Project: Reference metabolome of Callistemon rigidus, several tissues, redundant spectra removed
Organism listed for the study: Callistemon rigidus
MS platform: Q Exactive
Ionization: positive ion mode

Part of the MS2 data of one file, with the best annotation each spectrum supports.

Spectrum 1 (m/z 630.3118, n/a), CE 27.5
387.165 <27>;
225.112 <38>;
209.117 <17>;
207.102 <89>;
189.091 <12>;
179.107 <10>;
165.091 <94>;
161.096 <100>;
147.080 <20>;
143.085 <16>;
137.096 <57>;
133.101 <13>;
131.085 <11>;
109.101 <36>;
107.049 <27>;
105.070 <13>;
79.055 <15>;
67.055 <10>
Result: C30H48NO13+; most likely C30H44O13 as [M+NH4]+. No structure assigned.

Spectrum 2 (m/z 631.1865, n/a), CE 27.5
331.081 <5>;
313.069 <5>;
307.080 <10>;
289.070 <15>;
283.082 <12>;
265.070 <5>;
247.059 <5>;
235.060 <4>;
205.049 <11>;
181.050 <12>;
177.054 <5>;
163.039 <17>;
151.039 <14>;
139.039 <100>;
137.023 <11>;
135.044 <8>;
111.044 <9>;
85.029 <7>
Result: C27H35O17+; most likely C27H34O17 as [M+H]+. No structure assigned.
Possible structures for C27H34O17 [M+H]+ (probability): 0.11 OCC1OC(Oc2cc(O)c(O)cc2C2Oc3cc(O)c(C4OC(CO)C(O)C(O)C4O)c(O)c3CC2O)C(O)C(O)C1O (in silico) | 0.03 OCC1OC(Oc2cc(O)c3c(c2)OC(c2cc(O)c(O)cc2O)C(OC2OC(CO)C(O)C(O)C2O)C3)C(O)C(O)C1O (in silico) | 0.86 other

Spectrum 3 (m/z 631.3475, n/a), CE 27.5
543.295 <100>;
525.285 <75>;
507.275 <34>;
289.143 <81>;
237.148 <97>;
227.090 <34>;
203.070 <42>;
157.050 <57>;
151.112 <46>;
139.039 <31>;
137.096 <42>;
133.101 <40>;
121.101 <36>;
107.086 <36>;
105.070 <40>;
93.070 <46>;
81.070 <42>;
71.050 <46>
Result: Best ion formula, uncertain: C35H51O10+.

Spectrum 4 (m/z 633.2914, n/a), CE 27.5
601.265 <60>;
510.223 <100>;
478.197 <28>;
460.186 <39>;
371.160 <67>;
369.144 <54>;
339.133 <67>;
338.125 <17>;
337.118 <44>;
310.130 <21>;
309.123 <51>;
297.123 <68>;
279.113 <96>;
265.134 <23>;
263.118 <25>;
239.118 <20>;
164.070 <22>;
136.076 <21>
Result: C34H41N4O8+; most likely C34H40N4O8 as [M+H]+. No structure assigned. Likely class: Tetrapyrroles and derivatives.
Possible structures for C34H40N4O8 [M+H]+ (probability): 0.45 C=CC1=C(C)C(Cc2[nH]c(C3c4[nH]c(CC5NC(=O)C(C)=C5CCO)c(C)c4C(=O)C3C(=O)OC)c(CCC(=O)O)c2C)NC1=O | 0.03 COC(=O)C1C(=O)c2c([nH]c(Cc3[nH]c(C=O)c(C)c3CCO)c2C)C1c1[nH]c(CC2NC(=O)C(C)=C2C)c(C)c1CCC(=O)O (in silico) | 0.52 other

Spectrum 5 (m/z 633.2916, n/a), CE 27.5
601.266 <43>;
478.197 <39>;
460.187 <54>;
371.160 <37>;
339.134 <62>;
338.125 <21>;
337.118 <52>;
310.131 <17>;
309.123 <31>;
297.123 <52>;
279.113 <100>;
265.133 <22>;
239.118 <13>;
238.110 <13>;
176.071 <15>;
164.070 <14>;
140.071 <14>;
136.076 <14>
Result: C34H41N4O8+; most likely C34H40N4O8 as [M+H]+. No structure assigned. Likely class: Tetrapyrroles and derivatives.
Possible structures for C34H40N4O8 [M+H]+ (probability): 0.45 C=CC1=C(C)C(Cc2[nH]c(C3c4[nH]c(CC5NC(=O)C(C)=C5CCO)c(C)c4C(=O)C3C(=O)OC)c(CCC(=O)O)c2C)NC1=O | 0.03 COC(=O)C1C(=O)c2c([nH]c(Cc3[nH]c(C=O)c(C)c3CCO)c2C)C1c1[nH]c(CC2NC(=O)C(C)=C2C)c(C)c1CCC(=O)O (in silico) | 0.52 other

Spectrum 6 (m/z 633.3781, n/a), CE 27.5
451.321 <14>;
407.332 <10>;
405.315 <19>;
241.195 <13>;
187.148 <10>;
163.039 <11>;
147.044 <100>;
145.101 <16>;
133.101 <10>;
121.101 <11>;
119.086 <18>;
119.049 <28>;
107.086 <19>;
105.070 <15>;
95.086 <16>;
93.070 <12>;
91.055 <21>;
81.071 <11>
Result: C39H53O7+; most likely C39H52O7 as [M+H]+. No structure assigned.

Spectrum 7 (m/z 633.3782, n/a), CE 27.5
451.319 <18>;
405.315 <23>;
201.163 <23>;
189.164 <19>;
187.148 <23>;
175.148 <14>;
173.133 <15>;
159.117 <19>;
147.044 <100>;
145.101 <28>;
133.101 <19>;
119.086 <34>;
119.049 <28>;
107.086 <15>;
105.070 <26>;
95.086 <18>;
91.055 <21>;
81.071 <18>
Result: C39H53O7+; most likely C39H52O7 as [M+H]+. No structure assigned.

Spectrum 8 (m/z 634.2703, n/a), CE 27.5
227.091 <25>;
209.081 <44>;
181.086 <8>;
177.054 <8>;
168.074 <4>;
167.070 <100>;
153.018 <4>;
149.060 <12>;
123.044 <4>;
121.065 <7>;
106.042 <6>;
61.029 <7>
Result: C28H44NO15+; most likely C28H40O15 as [M+NH4]+. No structure assigned.

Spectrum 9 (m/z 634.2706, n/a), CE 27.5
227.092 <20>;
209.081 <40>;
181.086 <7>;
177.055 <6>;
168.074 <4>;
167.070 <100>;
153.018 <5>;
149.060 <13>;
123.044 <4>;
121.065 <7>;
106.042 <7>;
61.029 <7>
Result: C28H44NO15+; most likely C28H40O15 as [M+NH4]+. No structure assigned.

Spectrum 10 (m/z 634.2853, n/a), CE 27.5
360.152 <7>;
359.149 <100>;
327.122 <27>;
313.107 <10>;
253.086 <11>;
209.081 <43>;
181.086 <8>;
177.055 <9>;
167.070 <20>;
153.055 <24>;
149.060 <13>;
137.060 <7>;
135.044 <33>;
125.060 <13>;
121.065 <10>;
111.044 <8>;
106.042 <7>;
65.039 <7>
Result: C32H44NO12+; most likely C32H40O12 as [M+NH4]+. No structure assigned.
Possible structures for C32H40O12 [M+NH4]+ (probability): 0.15 COc1cc(C(O)C(CO)Oc2c(OC)cc(C3Oc4c(OC)cc(CCCO)cc4C3CO)cc2OC)cc(OC)c1O (in silico) | 0.85 other

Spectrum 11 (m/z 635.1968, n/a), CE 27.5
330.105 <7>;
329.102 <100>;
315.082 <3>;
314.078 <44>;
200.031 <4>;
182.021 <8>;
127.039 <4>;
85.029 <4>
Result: Composition C30H35O15+; not identified further.

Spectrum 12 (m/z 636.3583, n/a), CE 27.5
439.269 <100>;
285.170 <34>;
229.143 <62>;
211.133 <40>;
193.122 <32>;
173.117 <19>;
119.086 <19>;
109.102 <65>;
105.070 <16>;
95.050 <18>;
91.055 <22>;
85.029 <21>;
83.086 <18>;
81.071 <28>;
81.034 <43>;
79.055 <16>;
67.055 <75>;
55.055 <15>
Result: C30H54NO13+; most likely C30H50O13 as [M+NH4]+. No structure assigned.

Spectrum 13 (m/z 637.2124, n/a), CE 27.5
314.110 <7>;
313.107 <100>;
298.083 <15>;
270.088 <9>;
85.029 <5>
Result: Best ion formula, uncertain: C30H37O15+.

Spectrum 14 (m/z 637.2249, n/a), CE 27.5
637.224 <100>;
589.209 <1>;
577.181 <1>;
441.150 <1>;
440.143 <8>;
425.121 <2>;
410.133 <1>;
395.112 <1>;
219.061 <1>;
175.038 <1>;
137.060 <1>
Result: C32H38NaO12+; most likely C32H38O12 as [M+Na]+. No structure assigned.
Possible structures for C32H38O12 [M+Na]+ (probability): 0.43 buddlenol C, COc1cc(C(O)C(CO)Oc2c(OC)cc(C3OCC4C(c5cc(OC)c(O)c(OC)c5)OCC34)cc2OC)ccc1O | 0.11 COc1cc(C(O)C(OC)Oc2c(OC)cc(C3OCC4C(c5cc(OC)c(O)c(OC)c5)OCC34)cc2OC)ccc1O | 0.07 COc1cc(C2OCC3C(c4cc(OC)c(OC(CO)C(O)c5cccc(O)c5OC)c(OC)c4)OCC23)cc(OC)c1O | 0.07 COc1ccc(C(O)C(CO)Oc2c(OC)cc(C3OCC4C(c5cc(OC)c(O)c(OC)c5)OCC34)cc2OC)cc1O | 0.03 COc1cc(C(O)C(CO)Oc2c(OC)cc(C3OC(c4cc(OC)c(O)c(OC)c4)C4COCC34)cc2OC)ccc1O | 0.29 other

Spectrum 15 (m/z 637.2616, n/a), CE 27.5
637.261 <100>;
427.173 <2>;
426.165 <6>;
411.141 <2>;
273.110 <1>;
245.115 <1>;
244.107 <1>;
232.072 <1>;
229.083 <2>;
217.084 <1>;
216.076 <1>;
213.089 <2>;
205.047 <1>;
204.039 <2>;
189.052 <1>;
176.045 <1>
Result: C33H42NaO11+; most likely C33H42O11 as [M+Na]+. No structure assigned.

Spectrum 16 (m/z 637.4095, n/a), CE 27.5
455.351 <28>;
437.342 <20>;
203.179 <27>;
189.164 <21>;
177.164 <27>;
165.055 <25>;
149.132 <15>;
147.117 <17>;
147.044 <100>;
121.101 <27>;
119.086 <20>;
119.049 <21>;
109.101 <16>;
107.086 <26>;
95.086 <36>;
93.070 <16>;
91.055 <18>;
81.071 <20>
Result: C39H57O7+; most likely C39H56O7 as [M+H]+. No structure assigned.

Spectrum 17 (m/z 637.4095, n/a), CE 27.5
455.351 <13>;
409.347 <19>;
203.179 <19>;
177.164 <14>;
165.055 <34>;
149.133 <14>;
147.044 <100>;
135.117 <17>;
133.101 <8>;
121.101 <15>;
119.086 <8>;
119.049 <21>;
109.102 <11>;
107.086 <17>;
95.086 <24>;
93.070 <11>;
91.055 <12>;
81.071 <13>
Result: C39H57O7+; most likely C39H56O7 as [M+H]+. No structure assigned.

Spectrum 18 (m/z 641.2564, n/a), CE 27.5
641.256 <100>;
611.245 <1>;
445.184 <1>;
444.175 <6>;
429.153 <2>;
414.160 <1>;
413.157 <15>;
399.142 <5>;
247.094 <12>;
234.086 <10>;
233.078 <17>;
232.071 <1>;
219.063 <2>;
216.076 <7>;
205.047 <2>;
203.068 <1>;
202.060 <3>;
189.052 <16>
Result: C32H42NaO12+; most likely C32H42O12 as [M+Na]+. No structure assigned.

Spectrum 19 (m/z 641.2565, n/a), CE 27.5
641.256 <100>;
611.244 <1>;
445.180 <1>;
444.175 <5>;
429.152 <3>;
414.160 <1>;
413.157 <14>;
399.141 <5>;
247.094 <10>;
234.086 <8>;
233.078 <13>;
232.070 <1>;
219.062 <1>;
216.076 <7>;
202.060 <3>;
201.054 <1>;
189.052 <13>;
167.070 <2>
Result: C32H42NaO12+; most likely C32H42O12 as [M+Na]+. No structure assigned.

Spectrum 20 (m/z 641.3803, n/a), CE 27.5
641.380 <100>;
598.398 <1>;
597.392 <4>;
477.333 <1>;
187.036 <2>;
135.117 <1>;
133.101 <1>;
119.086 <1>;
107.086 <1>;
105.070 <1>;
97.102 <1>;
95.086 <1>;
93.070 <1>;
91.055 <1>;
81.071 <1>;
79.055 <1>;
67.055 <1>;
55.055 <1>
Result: C39H54NaO6+; most likely C39H54O6 as [M+Na]+. No structure assigned. Likely class: Prenol lipids.

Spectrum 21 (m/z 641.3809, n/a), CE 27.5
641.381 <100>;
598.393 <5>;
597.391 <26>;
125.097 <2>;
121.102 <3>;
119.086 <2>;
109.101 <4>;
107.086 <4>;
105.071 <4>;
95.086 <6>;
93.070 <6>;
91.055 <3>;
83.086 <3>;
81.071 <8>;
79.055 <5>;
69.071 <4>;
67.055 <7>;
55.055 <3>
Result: C39H54NaO6+; most likely C39H54O6 as [M+Na]+. No structure assigned. Likely class: Prenol lipids.

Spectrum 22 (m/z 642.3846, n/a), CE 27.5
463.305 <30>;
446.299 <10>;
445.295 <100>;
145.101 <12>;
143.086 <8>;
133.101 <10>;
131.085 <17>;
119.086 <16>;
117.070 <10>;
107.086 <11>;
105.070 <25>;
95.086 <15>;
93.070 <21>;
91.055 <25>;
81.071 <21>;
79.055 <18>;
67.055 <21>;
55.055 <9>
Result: C33H56NO11+; most likely C33H52O11 as [M+NH4]+. No structure assigned.

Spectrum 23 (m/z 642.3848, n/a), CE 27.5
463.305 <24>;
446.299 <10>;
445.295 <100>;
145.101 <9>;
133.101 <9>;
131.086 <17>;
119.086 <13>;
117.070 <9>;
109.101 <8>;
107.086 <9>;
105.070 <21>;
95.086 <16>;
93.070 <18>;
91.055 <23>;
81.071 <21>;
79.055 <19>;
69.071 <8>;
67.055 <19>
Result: C33H56NO11+; most likely C33H52O11 as [M+NH4]+. No structure assigned.

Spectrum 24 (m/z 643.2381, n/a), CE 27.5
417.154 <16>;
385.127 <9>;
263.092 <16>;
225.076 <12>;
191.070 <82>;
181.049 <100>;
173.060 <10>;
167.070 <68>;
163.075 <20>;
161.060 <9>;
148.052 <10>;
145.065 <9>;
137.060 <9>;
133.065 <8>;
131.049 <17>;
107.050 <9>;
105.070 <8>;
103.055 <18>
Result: Neutral formula C33H38O13 ([M+H]+); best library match HDPP-syringaresinol, SMILES COc1cc(C(=O)C(CO)Oc2c(OC)cc(C3OCC4C(c5cc(OC)c(O)c(OC)c5)OCC34)cc2OC)cc(OC)c1O.

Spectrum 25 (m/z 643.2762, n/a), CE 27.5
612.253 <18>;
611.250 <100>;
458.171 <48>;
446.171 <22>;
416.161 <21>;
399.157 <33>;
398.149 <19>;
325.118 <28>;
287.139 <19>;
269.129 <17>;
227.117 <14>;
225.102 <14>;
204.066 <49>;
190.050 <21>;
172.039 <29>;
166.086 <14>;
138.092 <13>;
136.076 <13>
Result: Formula C35H38N4O8, ion [M+H]+. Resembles Ep-PxB-6 (C=CC1=C(C)C(=Cc2[nH]c(C3c4[nH]c(Cc5[nH]c(C=O)c(C)c5CCO)c(C)c4C(=O)C3C(=O)OC)c(CCC(=O)O)c2C)NC1=O) but not peak for peak; possibly an isomer.

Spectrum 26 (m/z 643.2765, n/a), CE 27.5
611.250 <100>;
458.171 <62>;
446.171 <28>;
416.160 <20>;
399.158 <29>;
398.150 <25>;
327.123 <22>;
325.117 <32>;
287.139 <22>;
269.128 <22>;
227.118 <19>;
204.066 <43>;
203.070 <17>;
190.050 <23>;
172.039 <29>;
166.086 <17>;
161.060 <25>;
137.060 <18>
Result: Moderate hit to Ep-PxB-6, C=CC1=C(C)C(=Cc2[nH]c(C3c4[nH]c(Cc5[nH]c(C=O)c(C)c5CCO)c(C)c4C(=O)C3C(=O)OC)c(CCC(=O)O)c2C)NC1=O; C35H38N4O8 as [M+H]+. The formula is firmer than the structure.

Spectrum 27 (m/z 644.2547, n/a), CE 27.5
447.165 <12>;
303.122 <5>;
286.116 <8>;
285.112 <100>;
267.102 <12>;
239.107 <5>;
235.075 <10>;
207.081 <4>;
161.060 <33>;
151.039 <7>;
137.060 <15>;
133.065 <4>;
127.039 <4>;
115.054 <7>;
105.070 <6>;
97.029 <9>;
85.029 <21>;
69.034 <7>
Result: C29H42NO15+; most likely C29H38O15 as [M+NH4]+. No structure assigned.

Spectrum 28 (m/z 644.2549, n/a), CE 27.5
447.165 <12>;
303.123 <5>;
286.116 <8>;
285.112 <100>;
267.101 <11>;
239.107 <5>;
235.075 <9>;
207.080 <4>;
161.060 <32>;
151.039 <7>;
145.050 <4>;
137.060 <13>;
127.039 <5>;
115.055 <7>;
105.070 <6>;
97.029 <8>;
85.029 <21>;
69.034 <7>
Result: C29H42NO15+; most likely C29H38O15 as [M+NH4]+. No structure assigned.

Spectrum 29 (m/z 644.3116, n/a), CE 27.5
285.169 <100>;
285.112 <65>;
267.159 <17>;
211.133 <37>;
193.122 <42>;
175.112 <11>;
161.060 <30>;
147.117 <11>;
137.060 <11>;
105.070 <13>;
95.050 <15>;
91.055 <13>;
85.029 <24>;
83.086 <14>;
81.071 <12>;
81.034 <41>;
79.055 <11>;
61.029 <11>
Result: C27H50NO16+; most likely C27H46O16 as [M+NH4]+. No structure assigned.
